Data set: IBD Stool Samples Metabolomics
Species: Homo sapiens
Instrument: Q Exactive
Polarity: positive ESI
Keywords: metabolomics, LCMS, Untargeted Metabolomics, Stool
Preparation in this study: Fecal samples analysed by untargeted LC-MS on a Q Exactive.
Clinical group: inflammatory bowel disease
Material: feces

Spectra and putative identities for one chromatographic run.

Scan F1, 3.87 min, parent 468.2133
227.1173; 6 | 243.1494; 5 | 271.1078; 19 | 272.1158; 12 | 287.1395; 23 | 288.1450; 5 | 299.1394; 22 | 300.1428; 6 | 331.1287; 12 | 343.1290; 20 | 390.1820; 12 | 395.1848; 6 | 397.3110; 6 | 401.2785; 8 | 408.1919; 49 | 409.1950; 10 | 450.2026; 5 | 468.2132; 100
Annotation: Likely formula C25H29N3O6 ([M+H]+, ion C25H30N3O6+). Class: Tetrapyrroles and derivatives. Estimated probability 0.95.
Ranked candidates for C25H29N3O6 [M+H]+: CCC1=C(C)C(=Cc2[nH]c(C=C3NC(=O)C(C)=C3CCC(=O)O)c(CCC(=O)O)c2C)NC1=O (in silico) 10%; CCC1=C(C)C(=O)NC1=Cc1[nH]c(C=C2NC(=O)C(C)=C2CCC(=O)O)c(CCC(=O)O)c1C (in silico) 3%; none of these 87%

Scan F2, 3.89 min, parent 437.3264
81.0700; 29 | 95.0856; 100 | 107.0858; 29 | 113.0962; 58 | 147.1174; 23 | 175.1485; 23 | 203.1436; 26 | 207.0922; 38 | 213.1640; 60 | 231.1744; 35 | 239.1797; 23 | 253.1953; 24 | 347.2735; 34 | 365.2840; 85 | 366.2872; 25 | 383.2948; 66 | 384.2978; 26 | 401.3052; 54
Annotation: Likely formula C26H44O5 ([M+H]+, ion C26H45O5+). Class: Steroids and steroid derivatives. Estimated probability 0.77.

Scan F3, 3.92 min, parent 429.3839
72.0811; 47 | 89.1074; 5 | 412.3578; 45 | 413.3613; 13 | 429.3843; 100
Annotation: Best ion formula, uncertain: C28H49N2O+. Estimated probability 0.65.

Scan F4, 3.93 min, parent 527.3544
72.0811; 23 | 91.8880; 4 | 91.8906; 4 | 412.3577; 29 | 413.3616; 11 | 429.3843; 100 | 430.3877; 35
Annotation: No confident match or formula.

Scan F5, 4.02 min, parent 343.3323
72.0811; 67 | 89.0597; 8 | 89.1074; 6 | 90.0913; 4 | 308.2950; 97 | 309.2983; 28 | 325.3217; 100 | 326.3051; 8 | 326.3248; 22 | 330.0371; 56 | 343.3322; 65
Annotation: Formula only (level 4): C20H42N2O2, [M+H]+.

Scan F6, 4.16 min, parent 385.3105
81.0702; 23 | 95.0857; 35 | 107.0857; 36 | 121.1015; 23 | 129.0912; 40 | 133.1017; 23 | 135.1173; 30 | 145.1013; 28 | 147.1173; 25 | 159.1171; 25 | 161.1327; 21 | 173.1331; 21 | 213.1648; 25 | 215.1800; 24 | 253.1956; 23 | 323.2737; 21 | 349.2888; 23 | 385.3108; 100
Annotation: Composition C26H41O2+; not identified further. Class: Steroids and steroid derivatives. Estimated probability 1.00.

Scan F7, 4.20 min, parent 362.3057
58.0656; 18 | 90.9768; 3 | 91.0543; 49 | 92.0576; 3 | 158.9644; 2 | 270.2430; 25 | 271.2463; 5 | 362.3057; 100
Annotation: Composition C23H40NO2+; not identified further. Class: Benzene and substituted derivatives. Estimated probability 1.00.

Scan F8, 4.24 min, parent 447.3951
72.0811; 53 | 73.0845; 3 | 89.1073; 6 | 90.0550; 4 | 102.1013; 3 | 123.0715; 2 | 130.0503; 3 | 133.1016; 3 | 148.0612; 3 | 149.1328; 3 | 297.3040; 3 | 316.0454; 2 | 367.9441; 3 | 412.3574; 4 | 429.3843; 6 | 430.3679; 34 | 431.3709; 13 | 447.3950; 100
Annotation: Likely formula C28H50N2O2 ([M+H]+, ion C28H51N2O2+). Estimated probability 0.74.

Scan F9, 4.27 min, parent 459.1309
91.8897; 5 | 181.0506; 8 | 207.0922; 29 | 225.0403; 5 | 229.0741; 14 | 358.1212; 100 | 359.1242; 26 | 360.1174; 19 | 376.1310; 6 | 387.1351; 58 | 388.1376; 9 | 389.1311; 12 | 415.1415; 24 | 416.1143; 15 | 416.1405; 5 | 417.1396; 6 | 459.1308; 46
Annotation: [M+Na]+ of C22H21ClN6O2: Losartan carboxylic acid, CCCCc1nc(Cl)c(C(=O)O)n1Cc1ccc(-c2ccccc2-c2nn[nH]n2)cc1. Estimated probability 0.99.
Ranked candidates for C22H21ClN6O2 [M+Na]+: Losartan carboxylic acid, CCCCc1nc(Cl)c(C(=O)O)n1Cc1ccc(-c2ccccc2-c2nn[nH]n2)cc1 99%; none of these 1%

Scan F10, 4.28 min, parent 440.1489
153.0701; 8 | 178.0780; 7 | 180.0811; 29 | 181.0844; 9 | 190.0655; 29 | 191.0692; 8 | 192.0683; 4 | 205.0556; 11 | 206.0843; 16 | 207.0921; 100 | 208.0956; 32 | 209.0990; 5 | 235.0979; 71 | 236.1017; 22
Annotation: No confident match or formula.

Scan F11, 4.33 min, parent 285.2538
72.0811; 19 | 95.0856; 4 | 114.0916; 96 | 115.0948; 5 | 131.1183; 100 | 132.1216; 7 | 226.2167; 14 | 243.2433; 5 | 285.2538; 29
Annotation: Likely formula C16H32N2O2 ([M+H]+, ion C16H33N2O2+). Estimated probability 0.99.
Ranked candidates for C16H32N2O2 [M+H]+: CCCCCCCCCC(=O)NCCCCNC(C)=O (in silico) 21%; none of these 79%

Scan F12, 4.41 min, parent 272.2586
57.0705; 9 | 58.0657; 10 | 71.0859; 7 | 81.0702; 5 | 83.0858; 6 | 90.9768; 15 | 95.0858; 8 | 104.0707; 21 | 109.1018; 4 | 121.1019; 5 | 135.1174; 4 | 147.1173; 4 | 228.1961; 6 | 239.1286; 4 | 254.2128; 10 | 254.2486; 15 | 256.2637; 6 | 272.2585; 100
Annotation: Composition C16H34NO2+; not identified further. Estimated probability 1.00.
Ranked candidates for C16H33NO2 [M+H]+: 2-(Dodecyldimethylammonio)acetate, CCCCCCCCCCCC[N+](C)(C)CC(=O)[O-] 8%; none of these 92%

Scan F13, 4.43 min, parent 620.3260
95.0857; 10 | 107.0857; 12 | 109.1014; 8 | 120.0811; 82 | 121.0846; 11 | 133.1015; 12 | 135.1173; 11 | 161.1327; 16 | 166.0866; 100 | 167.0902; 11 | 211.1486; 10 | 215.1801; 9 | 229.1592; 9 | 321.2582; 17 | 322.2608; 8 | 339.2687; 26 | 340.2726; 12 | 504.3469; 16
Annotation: Likely formula C33H49NO8S ([M+H]+, ion C33H50NO8S+). Class: Steroids and steroid derivatives. Estimated probability 0.97.
Ranked candidates for C33H49NO8S [M+H]+: CC(CCC(=O)NC(Cc1ccccc1)C(=O)O)C1CCC2C3CCC4CC(OS(=O)(=O)O)CCC4(C)C3CC(O)C12C (in silico) 19%; none of these 81%

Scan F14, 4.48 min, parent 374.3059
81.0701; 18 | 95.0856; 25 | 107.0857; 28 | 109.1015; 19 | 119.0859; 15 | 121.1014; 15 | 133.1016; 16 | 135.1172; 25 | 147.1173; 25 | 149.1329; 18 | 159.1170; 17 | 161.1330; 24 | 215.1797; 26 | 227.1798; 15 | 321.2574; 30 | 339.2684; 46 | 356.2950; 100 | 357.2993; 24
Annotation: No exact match. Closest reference: glycodeoxycholic acid, CC(CCC(=O)NCC(=O)O)C1CCC2C3CCC4CC(O)CCC4(C)C3CC(O)C12C ([M+H-H2O]+ 432.3108), shifted by -58.0055 (-C2H2O2). Ion formula C24H40NO2+. The scaffold is a hypothesis.

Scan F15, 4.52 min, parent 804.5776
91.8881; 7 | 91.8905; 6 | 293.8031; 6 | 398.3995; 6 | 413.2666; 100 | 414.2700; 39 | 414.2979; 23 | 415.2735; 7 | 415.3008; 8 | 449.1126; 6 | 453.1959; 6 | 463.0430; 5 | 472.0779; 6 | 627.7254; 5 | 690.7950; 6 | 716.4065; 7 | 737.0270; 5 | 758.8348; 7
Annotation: No annotation.

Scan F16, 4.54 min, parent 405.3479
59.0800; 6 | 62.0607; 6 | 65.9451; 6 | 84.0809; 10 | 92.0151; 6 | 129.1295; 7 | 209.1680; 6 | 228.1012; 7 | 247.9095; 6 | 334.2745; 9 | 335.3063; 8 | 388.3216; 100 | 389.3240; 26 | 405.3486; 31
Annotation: Composition C25H45N2O2+; not identified further. Estimated probability 0.98.

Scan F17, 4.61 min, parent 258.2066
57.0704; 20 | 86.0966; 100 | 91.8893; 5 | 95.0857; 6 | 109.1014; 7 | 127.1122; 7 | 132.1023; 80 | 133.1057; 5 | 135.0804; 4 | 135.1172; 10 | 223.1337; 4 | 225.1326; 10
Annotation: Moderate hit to Leu-C8:0, CCCCCCCC(=O)NC(CC(C)C)C(=O)O; C14H27NO3 as [M+H]+. The formula is firmer than the structure.

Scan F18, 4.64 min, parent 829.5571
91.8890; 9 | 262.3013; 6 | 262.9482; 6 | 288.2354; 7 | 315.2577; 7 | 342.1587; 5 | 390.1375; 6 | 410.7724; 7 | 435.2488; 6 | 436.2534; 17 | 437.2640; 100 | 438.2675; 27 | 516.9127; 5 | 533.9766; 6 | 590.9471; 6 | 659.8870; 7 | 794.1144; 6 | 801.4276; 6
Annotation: No annotation.

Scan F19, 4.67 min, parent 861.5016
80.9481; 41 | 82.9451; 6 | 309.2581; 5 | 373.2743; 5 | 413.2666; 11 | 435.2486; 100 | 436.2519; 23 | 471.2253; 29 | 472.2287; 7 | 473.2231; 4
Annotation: Unassigned.

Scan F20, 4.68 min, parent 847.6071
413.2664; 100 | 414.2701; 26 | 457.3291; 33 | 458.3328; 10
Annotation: No annotation.

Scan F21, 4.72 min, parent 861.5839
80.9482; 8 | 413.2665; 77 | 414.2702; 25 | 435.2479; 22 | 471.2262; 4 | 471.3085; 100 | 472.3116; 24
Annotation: No annotation.

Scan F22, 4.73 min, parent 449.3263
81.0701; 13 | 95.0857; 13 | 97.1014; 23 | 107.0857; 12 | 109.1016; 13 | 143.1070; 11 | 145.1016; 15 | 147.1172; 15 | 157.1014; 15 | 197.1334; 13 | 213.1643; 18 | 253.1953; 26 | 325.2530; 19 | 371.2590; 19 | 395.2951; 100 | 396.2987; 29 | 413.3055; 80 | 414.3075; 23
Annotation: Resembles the [M+H]+ spectrum of trihydroxycholestanoic acid (CC(CCCC(C)C1CCC2C3C(O)CC4CC(O)CCC4(C)C3CC(O)C12C)C(=O)O, m/z 451.3418); the precursor differs by -H2. That gives C27H44O5 ([M+H]+). The link is tentative.

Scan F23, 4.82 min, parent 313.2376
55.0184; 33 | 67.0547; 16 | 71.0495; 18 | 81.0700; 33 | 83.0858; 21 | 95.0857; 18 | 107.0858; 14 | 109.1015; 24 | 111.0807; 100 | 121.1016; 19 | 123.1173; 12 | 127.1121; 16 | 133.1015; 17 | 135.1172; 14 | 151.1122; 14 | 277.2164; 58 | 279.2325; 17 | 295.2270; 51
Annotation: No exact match. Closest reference: FA 18:2;O3 ([M+H-H2O]+ 311.2217), shifted by +2.0157 (+H2). Ion formula C18H33O4+. The scaffold is a hypothesis.

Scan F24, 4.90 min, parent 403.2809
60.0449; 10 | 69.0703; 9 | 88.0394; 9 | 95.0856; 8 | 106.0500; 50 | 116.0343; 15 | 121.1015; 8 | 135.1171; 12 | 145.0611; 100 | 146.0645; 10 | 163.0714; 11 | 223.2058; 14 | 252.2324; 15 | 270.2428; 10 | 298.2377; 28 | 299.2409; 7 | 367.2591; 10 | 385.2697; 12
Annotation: Likely formula C20H38N2O6 ([M+H]+, ion C20H39N2O6+). Class: Carboxylic acids and derivatives. Estimated probability 0.97.
Ranked candidates for C20H38N2O6 [M+H]+: CC(C)CCCCCCCCCC(O)CC(=O)NCC(=O)NC(CO)C(=O)O (in silico) 12%; CCCCCCCCCCCCC(O)CC(=O)NCC(=O)NC(CO)C(=O)O (in silico) 6%; none of these 82%

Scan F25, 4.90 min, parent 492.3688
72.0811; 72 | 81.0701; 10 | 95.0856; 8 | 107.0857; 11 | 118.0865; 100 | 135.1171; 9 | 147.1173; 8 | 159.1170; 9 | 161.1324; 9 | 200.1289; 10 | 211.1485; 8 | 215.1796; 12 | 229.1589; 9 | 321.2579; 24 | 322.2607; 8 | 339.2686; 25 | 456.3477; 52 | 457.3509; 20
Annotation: [M+H]+ of C29H49NO5: Val-UDCA, CC(C)C(NC(=O)CCC(C)C1CCC2C3C(O)CC4CC(O)CCC4(C)C3CCC12C)C(=O)O, or an isomer much like it. Class: Steroids and steroid derivatives. Estimated probability 0.93.

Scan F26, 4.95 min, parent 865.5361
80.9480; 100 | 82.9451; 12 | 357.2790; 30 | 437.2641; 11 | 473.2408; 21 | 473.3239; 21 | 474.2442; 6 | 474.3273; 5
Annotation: No annotation.

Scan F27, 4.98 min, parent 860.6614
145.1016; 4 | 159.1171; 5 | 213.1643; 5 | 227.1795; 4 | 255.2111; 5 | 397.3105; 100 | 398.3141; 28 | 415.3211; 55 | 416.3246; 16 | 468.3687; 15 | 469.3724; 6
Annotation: Not annotated.

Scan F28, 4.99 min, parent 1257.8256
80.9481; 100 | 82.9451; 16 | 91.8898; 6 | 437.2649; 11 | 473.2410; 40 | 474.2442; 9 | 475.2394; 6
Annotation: Unknown.

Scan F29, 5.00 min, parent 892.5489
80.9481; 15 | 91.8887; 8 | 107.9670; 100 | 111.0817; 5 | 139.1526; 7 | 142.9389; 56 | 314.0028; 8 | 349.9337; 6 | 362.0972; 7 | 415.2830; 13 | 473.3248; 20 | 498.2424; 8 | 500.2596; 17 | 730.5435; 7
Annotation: Not annotated.
